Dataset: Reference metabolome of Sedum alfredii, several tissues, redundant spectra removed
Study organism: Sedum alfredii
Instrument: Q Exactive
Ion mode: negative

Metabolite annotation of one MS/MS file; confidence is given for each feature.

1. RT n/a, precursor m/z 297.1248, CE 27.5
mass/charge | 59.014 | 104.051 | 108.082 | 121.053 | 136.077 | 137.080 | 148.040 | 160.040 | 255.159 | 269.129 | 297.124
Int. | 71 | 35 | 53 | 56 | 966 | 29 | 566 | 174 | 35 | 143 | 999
label | C2H3O2- | - | C7H10N- | - | C8H10NO- | - | C8H6NO2- | C9H6NO2- | - | - | precursor
Assignment: Best ion formula, uncertain: C17H17N2O3-.

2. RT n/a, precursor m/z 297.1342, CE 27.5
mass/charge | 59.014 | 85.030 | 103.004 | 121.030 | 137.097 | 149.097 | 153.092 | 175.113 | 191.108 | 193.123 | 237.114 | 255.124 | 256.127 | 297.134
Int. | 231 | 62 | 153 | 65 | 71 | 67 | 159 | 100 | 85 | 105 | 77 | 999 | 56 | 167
label | C2H3O2- | C4H5O2- | C3H3O4- | C7H5O2- | C9H13O- | C10H13O- | C9H13O2- | C12H15O- | C12H15O2- | C12H17O2- | C13H17O4- | C13H19O5- | - | precursor
Assignment: C15H21O6-; most likely C15H22O6 as [M-H]-. No structure assigned.

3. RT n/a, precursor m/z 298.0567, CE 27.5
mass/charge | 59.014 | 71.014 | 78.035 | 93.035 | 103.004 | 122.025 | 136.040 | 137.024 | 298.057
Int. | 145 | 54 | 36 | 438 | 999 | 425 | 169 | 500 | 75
label | C2H3O2- | C3H3O2- | - | C6H5O- | C3H3O4- | C6H4NO2- | C7H6NO2- | C7H5O3- | precursor
Assignment: Best ion formula, uncertain: C12H12NO8-.
Chance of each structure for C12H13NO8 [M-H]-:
O=C(OC1OC(C(=O)O)C(O)C(O)C1O)c1ccncc1 0.10
O=C(OC1OC(C(=O)O)C(O)C(O)C1O)c1cccnc1 (in silico) 0.07
something else 0.83

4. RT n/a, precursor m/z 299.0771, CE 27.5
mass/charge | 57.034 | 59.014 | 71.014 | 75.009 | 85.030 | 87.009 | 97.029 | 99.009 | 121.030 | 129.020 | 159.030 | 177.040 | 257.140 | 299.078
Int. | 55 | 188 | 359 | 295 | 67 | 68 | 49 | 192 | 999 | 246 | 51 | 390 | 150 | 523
label | C3H5O- | C2H3O2- | C3H3O2- | C2H3O3- | C4H5O2- | C3H3O3- | C5H5O2- | C4H3O3- | C7H5O2- | C5H5O4- | C6H7O5- | C6H9O6- | - | precursor
Assignment: Composition C13H15O8-; not identified further.

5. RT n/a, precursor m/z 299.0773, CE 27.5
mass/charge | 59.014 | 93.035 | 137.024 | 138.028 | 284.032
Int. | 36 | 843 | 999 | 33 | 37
label | - | C6H5O- | C7H5O3- | - | -
Assignment: C13H15O8-; most likely C13H16O8 as [M-H]-. No structure assigned.
Chance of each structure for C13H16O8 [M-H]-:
Benzoic acid + 1O, O-Hex, O=C(O)c1ccc(OC2OC(CO)C(O)C(O)C2O)cc1 0.15
something else 0.85
